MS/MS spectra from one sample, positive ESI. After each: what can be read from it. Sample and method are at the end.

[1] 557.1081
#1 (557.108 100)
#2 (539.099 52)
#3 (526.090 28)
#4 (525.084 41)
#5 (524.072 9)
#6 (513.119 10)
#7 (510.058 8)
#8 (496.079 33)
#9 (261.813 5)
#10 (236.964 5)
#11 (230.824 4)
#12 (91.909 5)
Composition C30H21O11+; not identified further. Confidence 0.91. RT 20.4 min.
Peak formulas, by exact mass: 557.108 = precursor; 539.099 = C30H19O10+ (loss of H2O); 526.090 = C29H18O10+•; 525.084 = C29H17O10+ (loss of CH4O); 524.072 = C29H16O10+•; 513.119 = C29H21O9+ (loss of CO2); 496.079 = C28H16O9+•

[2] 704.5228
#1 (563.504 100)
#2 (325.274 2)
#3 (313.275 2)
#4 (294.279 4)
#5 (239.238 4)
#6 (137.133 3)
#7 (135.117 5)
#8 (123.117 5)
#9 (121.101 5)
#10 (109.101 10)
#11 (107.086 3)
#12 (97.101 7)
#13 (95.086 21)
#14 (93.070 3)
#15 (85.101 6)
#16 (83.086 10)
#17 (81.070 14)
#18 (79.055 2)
[M+H]+ of PE 33:1, C38H74NO8P (rule-based lipid annotation). RT 20.5 min.
Peak formulas, by exact mass: 563.504 = C36H67O4+; 294.279 = C19H36NO+; 135.117 = C10H15+; 123.117 = C9H15+; 121.101 = C9H13+; 109.101 = C8H13+; 97.101 = C7H13+; 95.086 = C7H11+; 85.101 = C6H13+; 83.086 = C6H11+; 81.070 = C6H9+

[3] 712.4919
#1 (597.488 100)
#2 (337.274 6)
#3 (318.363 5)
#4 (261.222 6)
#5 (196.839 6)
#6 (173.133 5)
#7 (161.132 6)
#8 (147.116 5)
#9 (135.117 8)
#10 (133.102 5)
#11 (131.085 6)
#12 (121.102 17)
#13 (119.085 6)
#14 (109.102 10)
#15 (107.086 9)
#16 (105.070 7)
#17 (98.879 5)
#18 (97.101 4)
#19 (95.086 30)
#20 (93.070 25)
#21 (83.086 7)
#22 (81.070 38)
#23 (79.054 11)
Composition C39H71NO8P+; not identified further. Class: Glycerophospholipids. Confidence 0.93. RT 20.6 min.
Peak formulas, by exact mass: 337.274 = C21H37O3+; 261.222 = C18H29O+; 173.133 = C13H17+; 161.132 = C12H17+; 135.117 = C10H15+; 133.102 = C10H13+; 131.085 = C10H11+; 121.102 = C9H13+; 119.085 = C9H11+; 109.102 = C8H13+; 107.086 = C8H11+; 105.070 = C8H9+; 97.101 = C7H13+; 95.086 = C7H11+; 93.070 = C7H9+; 83.086 = C6H11+; 81.070 = C6H9+; 79.054 = C6H7+

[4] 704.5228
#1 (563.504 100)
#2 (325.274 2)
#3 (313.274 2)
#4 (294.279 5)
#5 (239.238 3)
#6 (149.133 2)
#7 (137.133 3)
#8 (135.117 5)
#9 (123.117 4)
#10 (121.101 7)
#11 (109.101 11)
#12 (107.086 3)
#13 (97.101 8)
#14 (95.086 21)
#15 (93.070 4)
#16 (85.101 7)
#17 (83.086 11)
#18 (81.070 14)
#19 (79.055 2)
[M+H]+ of PE 33:1, C38H74NO8P (rule-based lipid annotation). RT 20.5 min.
Peak formulas, by exact mass: 563.504 = C36H67O4+; 294.279 = C19H36NO+; 135.117 = C10H15+; 123.117 = C9H15+; 121.101 = C9H13+; 109.101 = C8H13+; 97.101 = C7H13+; 95.086 = C7H11+; 85.101 = C6H13+; 83.086 = C6H11+; 81.070 = C6H9+

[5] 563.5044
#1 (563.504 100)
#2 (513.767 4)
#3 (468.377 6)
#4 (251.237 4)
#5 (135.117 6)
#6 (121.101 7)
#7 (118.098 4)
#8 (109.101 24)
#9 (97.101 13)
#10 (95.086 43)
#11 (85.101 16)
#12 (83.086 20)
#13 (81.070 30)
Composition C36H67O4+; not identified further. Class: Glycerolipids. Confidence 0.99. RT 20.4 min.
Peak formulas, by exact mass: 563.504 = precursor; 251.237 = C17H31O+; 135.117 = C10H15+; 121.101 = C9H13+; 109.101 = C8H13+; 97.101 = C7H13+; 95.086 = C7H11+; 85.101 = C6H13+; 83.086 = C6H11+; 81.070 = C6H9+

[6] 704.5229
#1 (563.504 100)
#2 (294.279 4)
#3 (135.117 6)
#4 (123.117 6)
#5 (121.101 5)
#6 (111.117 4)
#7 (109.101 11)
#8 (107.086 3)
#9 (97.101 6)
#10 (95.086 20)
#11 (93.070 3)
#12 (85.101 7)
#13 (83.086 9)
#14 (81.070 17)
Fragments are those of a phosphatidylethanolamine. Mass fits PE 33:1, C38H74NO8P, as [M+H]+. RT 20.6 min.
Peak formulas, by exact mass: 563.504 = C36H67O4+; 294.279 = C19H36NO+; 135.117 = C10H15+; 123.117 = C9H15+; 121.101 = C9H13+; 109.101 = C8H13+; 97.101 = C7H13+; 95.086 = C7H11+; 85.101 = C6H13+; 83.086 = C6H11+; 81.070 = C6H9+

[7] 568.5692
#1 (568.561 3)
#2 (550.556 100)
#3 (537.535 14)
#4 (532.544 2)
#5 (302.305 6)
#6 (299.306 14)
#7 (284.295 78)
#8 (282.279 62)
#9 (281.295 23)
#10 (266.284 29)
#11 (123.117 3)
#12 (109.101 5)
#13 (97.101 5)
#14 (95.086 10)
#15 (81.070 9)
[M+H]+ of C36H73NO3. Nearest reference: Cer 36:0;O2; the fit is partial. Only the total of carbons and double bonds is known. Class: ceramide. RT 20.6 min.
Peak formulas, by exact mass: 568.561 = precursor; 550.556 = C36H72NO2+ (loss of H2O); 532.544 = C36H70NO+ (loss of 2 H2O); 302.305 = C18H40NO2+; 284.295 = C18H38NO+; 266.284 = C18H36N+; 123.117 = C9H15+; 109.101 = C8H13+; 97.101 = C7H13+; 95.086 = C7H11+

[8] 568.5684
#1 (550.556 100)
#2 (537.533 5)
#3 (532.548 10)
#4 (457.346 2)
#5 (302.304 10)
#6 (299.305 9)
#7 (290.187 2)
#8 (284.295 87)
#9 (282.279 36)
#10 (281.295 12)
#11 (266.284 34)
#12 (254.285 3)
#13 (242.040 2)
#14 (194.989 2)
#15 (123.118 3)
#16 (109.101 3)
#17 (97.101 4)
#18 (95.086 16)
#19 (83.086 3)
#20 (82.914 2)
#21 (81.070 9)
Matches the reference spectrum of Cer 36:0;O2: C36H73NO3, ion [M+H]+. Compound class: ceramide. RT 20.5 min.
Peak formulas, by exact mass: 550.556 = C36H72NO2+ (loss of H2O); 284.295 = C18H38NO+; 266.284 = C18H36N+; 254.285 = C17H36N+; 123.118 = C9H15+; 109.101 = C8H13+; 97.101 = C7H13+; 95.086 = C7H11+

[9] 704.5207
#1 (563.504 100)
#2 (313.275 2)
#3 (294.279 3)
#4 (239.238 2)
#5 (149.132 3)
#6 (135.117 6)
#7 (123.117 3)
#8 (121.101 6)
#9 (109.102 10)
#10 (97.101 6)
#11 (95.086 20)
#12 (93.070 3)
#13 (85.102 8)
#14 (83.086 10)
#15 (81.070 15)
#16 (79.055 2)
phosphatidylethanolamine; PE 33:1; C38H74NO8P; [M+H]+. RT 20.7 min.
Peak formulas, by exact mass: 563.504 = C36H67O4+; 135.117 = C10H15+; 121.101 = C9H13+; 109.102 = C8H13+; 97.101 = C7H13+; 95.086 = C7H11+; 85.102 = C6H13+; 83.086 = C6H11+; 81.070 = C6H9+

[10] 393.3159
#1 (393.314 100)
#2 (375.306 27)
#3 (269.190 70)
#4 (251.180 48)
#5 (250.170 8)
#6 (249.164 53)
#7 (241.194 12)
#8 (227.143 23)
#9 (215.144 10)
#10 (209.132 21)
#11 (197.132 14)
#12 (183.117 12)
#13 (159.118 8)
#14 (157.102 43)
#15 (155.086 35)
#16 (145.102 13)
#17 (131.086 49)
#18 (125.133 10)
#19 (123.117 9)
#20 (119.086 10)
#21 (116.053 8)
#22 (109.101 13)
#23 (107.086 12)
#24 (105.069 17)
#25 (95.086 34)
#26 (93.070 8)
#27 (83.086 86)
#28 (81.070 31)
Composition C28H41O+; not identified further. Class: Steroids and steroid derivatives. Confidence 0.91. RT 20.6 min.
Peak formulas, by exact mass: 393.314 = precursor; 375.306 = C28H39+ (loss of H2O); 269.190 = C19H25O+; 251.180 = C19H23+; 249.164 = C19H21+; 241.194 = C18H25+; 227.143 = C16H19O+; 215.144 = C15H19O+; 209.132 = C16H17+; 197.132 = C15H17+; 183.117 = C14H15+; 159.118 = C12H15+; 157.102 = C12H13+; 155.086 = C12H11+; 145.102 = C11H13+; 131.086 = C10H11+; 125.133 = C9H17+; 123.117 = C9H15+; 119.086 = C9H11+; 109.101 = C8H13+; 107.086 = C8H11+; 105.069 = C8H9+; 95.086 = C7H11+; 93.070 = C7H9+; 83.086 = C6H11+; 81.070 = C6H9+

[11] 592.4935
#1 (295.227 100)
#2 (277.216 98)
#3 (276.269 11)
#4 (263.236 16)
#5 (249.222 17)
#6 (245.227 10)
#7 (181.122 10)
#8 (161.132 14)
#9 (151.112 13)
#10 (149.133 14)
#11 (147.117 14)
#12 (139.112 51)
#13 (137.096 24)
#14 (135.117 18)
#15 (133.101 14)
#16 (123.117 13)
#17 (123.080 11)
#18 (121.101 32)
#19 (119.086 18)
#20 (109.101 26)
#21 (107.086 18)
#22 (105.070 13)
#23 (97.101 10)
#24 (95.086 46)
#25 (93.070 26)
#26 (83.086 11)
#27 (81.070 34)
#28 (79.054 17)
C36H66NO5+; most likely C36H62O5 as [M+NH4]+. No structure assigned. Confidence 0.83. RT 20.7 min.
Peak formulas, by exact mass: 295.227 = C18H31O3+; 277.216 = C18H29O2+; 276.269 = C19H34N+; 263.236 = C18H31O+; 249.222 = C17H29O+; 245.227 = C18H29+; 181.122 = C11H17O2+; 161.132 = C12H17+; 151.112 = C10H15O+; 149.133 = C11H17+; 147.117 = C11H15+; 139.112 = C9H15O+; 137.096 = C9H13O+; 135.117 = C10H15+; 133.101 = C10H13+; 123.117 = C9H15+; 123.080 = C8H11O+; 121.101 = C9H13+; 119.086 = C9H11+; 109.101 = C8H13+; 107.086 = C8H11+; 105.070 = C8H9+; 97.101 = C7H13+; 95.086 = C7H11+; 93.070 = C7H9+; 83.086 = C6H11+; 81.070 = C6H9+; 79.054 = C6H7+

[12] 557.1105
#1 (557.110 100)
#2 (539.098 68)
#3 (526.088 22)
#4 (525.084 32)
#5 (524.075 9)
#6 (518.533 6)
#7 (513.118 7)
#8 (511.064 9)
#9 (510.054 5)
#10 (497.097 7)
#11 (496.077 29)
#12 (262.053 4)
Composition C30H21O11+; not identified further. Confidence 0.91. RT 20.5 min.
Peak formulas, by exact mass: 557.110 = precursor; 539.098 = C30H19O10+ (loss of H2O); 526.088 = C29H18O10+•; 525.084 = C29H17O10+ (loss of CH4O); 524.075 = C29H16O10+•; 513.118 = C29H21O9+ (loss of CO2); 511.064 = C28H15O10+ (loss of C2H6O); 496.077 = C28H16O9+•

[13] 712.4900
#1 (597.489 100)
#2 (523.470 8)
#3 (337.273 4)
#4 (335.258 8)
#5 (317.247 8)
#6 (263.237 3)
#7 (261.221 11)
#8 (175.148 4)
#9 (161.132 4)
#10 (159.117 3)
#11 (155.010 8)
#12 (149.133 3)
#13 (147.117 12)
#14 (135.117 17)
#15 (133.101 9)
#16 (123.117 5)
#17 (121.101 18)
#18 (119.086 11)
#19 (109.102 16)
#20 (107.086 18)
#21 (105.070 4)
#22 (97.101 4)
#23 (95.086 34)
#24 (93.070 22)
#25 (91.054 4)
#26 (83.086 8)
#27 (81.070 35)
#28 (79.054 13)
Composition C39H71NO8P+; not identified further. Class: Glycerophospholipids. Confidence 0.93. RT 20.4 min.
Peak formulas, by exact mass: 523.470 = C33H63O4+; 335.258 = C21H35O3+; 317.247 = C21H33O2+; 261.221 = C18H29O+; 161.132 = C12H17+; 155.010 = C3H8O5P+; 147.117 = C11H15+; 135.117 = C10H15+; 133.101 = C10H13+; 123.117 = C9H15+; 121.101 = C9H13+; 119.086 = C9H11+; 109.102 = C8H13+; 107.086 = C8H11+; 105.070 = C8H9+; 95.086 = C7H11+; 93.070 = C7H9+; 83.086 = C6H11+; 81.070 = C6H9+; 79.054 = C6H7+

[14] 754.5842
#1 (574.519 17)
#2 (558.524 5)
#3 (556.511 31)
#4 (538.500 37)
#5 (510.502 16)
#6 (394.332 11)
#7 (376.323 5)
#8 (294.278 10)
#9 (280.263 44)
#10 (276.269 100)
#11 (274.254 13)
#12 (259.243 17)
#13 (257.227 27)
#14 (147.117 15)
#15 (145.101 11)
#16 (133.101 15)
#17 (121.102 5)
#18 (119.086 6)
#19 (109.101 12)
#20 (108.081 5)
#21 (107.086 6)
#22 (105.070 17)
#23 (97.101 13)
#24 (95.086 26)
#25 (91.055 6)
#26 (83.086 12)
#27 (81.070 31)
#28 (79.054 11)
C43H80NO9+; most likely C43H79NO9 as [M+H]+. No structure assigned. Confidence 0.90. RT 20.7 min.
Peak formulas, by exact mass: 574.519 = C37H68NO3+; 558.524 = C37H68NO2+; 556.511 = C37H66NO2+; 510.502 = C36H64N+; 394.332 = C24H44NO3+; 294.278 = C19H36NO+; 280.263 = C18H34NO+; 276.269 = C19H34N+; 274.254 = C19H32N+; 259.243 = C19H31+; 257.227 = C19H29+; 147.117 = C11H15+; 145.101 = C11H13+; 133.101 = C10H13+; 121.102 = C9H13+; 119.086 = C9H11+; 109.101 = C8H13+; 108.081 = C7H10N+; 107.086 = C8H11+; 105.070 = C8H9+; 97.101 = C7H13+; 95.086 = C7H11+; 91.055 = C7H7+; 83.086 = C6H11+; 81.070 = C6H9+; 79.054 = C6H7+

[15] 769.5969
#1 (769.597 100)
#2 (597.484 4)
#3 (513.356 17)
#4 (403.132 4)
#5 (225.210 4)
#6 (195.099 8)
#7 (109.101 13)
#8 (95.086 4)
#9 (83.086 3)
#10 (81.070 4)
C46H82NaO7+; most likely C46H82O7 as [M+Na]+. No structure assigned. Confidence 0.91. RT 20.6 min.
Peak formulas, by exact mass: 769.597 = precursor; 597.484 = C37H66NaO4+; 513.356 = C30H50NaO5+; 195.099 = C9H16NaO3+; 109.101 = C8H13+; 95.086 = C7H11+; 83.086 = C6H11+; 81.070 = C6H9+

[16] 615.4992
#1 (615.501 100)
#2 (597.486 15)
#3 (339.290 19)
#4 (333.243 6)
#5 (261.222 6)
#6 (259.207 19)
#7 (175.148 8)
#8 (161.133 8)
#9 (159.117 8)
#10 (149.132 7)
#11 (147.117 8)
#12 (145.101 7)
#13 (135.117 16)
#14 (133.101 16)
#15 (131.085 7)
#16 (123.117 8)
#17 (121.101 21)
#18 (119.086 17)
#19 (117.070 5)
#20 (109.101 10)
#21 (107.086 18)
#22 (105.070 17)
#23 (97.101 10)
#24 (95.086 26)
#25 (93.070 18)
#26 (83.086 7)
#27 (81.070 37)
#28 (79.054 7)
Composition C39H67O5+; not identified further. Class: Glycerolipids. Confidence 0.96. RT 20.8 min.
Peak formulas, by exact mass: 615.501 = precursor; 597.486 = C39H65O4+ (loss of H2O); 339.290 = C21H39O3+; 333.243 = C21H33O3+; 261.222 = C18H29O+; 259.207 = C18H27O+; 175.148 = C13H19+; 161.133 = C12H17+; 159.117 = C12H15+; 149.132 = C11H17+; 147.117 = C11H15+; 145.101 = C11H13+; 135.117 = C10H15+; 133.101 = C10H13+; 131.085 = C10H11+; 123.117 = C9H15+; 121.101 = C9H13+; 119.086 = C9H11+; 117.070 = C9H9+; 109.101 = C8H13+; 107.086 = C8H11+; 105.070 = C8H9+; 97.101 = C7H13+; 95.086 = C7H11+; 93.070 = C7H9+; 83.086 = C6H11+; 81.070 = C6H9+; 79.054 = C6H7+

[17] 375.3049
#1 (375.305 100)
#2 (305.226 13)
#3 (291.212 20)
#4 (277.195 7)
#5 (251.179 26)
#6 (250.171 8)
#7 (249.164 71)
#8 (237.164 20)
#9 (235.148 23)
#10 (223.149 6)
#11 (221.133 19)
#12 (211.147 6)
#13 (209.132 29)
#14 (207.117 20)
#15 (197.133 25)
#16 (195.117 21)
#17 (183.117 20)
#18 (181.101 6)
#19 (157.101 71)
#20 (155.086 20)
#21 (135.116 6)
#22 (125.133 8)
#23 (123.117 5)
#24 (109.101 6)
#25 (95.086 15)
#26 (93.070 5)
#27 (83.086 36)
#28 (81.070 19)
Composition C28H39+; not identified further. Confidence 0.95. RT 20.7 min.
Peak formulas, by exact mass: 375.305 = precursor; 305.226 = C23H29+ (loss of C5H10); 291.212 = C22H27+ (loss of C6H12); 277.195 = C21H25+ (loss of C7H14); 251.179 = C19H23+; 250.171 = C19H22+•; 249.164 = C19H21+; 237.164 = C18H21+; 235.148 = C18H19+; 223.149 = C17H19+; 221.133 = C17H17+; 211.147 = C16H19+; 209.132 = C16H17+; 207.117 = C16H15+; 197.133 = C15H17+; 195.117 = C15H15+; 183.117 = C14H15+; 181.101 = C14H13+; 157.101 = C12H13+; 155.086 = C12H11+; 135.116 = C10H15+; 125.133 = C9H17+; 123.117 = C9H15+; 109.101 = C8H13+; 95.086 = C7H11+; 93.070 = C7H9+; 83.086 = C6H11+; 81.070 = C6H9+

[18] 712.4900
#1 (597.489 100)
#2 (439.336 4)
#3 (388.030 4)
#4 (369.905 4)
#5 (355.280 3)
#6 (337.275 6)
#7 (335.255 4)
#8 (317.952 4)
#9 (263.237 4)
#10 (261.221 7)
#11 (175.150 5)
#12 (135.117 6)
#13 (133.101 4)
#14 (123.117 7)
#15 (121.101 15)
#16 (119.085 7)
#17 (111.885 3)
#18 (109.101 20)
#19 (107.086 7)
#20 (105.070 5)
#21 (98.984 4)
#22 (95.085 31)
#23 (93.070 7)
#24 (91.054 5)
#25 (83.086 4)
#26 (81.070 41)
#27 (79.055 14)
Composition C39H71NO8P+; not identified further. Class: Glycerophospholipids. Confidence 0.93. RT 20.5 min.
Peak formulas, by exact mass: 439.336 = C26H48O3P+; 337.275 = C21H37O3+; 263.237 = C18H31O+; 261.221 = C18H29O+; 135.117 = C10H15+; 123.117 = C9H15+; 121.101 = C9H13+; 119.085 = C9H11+; 109.101 = C8H13+; 107.086 = C8H11+; 105.070 = C8H9+; 98.984 = H4O4P+; 95.085 = C7H11+; 93.070 = C7H9+; 91.054 = C7H7+; 83.086 = C6H11+; 81.070 = C6H9+; 79.055 = C6H7+

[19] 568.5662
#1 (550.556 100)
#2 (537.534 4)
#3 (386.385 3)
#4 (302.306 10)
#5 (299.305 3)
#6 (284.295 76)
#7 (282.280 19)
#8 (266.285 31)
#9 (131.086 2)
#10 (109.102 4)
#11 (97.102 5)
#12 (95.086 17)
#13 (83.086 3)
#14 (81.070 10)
Lipid Cer 36:0;O2 (C36H73NO3, [M+H]+), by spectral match. (ceramide). RT 20.5 min.
Peak formulas, by exact mass: 550.556 = C36H72NO2+ (loss of H2O); 302.306 = C18H40NO2+; 284.295 = C18H38NO+; 266.285 = C18H36N+; 109.102 = C8H13+; 97.102 = C7H13+; 95.086 = C7H11+

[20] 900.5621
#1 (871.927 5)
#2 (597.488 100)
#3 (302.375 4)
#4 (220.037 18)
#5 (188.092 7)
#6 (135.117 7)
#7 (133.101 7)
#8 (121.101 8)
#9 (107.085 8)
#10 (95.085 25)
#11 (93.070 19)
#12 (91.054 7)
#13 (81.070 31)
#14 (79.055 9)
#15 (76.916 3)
C47H83NO13P+; most likely C47H82NO13P as [M+H]+. No structure assigned. Class: Glycerophospholipids. Confidence 0.96. RT 20.4 min.
Peak formulas, by exact mass: 220.037 = C7H11NO5P+; 188.092 = C8H14NO4+; 135.117 = C10H15+; 133.101 = C10H13+; 121.101 = C9H13+; 107.085 = C8H11+; 95.085 = C7H11+; 93.070 = C7H9+; 91.054 = C7H7+; 81.070 = C6H9+; 79.055 = C6H7+
Structure candidates for C47H82NO13P [M+H]+, most likely first: CCC=CCC=CCC=CCCCCCCCC(=O)OC(COC(=O)CCCCCCCC=CCC=CCCCCC)COP(=O)(O)OCCNCC1(O)OCC(O)C(O)C1O (in silico): 17%; other: 83%

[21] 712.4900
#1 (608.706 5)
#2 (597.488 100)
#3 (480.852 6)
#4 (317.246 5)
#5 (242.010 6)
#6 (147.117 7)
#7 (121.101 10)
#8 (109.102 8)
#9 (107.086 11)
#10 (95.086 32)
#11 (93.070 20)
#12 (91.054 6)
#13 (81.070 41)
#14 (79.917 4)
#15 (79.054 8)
Composition C39H71NO8P+; not identified further. Confidence 0.93. RT 20.6 min.
Peak formulas, by exact mass: 147.117 = C11H15+; 121.101 = C9H13+; 109.102 = C8H13+; 107.086 = C8H11+; 95.086 = C7H11+; 93.070 = C7H9+; 91.054 = C7H7+; 81.070 = C6H9+; 79.054 = C6H7+

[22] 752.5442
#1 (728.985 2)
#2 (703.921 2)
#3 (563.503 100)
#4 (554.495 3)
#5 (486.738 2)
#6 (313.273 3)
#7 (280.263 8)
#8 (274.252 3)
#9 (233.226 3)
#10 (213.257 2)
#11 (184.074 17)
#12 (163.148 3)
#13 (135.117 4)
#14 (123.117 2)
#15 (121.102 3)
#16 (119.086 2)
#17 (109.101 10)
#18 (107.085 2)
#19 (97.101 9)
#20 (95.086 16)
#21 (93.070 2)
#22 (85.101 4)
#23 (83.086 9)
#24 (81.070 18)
Lipid: PG 33:1 (C39H75O10P, [M+NH4]+). RT 20.4 min.
Peak formulas, by exact mass: 563.503 = C36H67O4+; 280.263 = C18H34NO+; 135.117 = C10H15+; 109.101 = C8H13+; 97.101 = C7H13+; 95.086 = C7H11+; 85.101 = C6H13+; 83.086 = C6H11+; 81.070 = C6H9+

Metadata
Source: Fusarium culmorum
MS platform: Q-Exactive
Preparation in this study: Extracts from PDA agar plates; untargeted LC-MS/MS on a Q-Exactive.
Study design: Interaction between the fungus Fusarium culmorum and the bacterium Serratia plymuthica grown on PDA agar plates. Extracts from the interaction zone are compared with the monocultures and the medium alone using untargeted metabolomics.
Treatment: monoculture
Medium: PDA agar
Title: Fusarium - Serratia Interaction
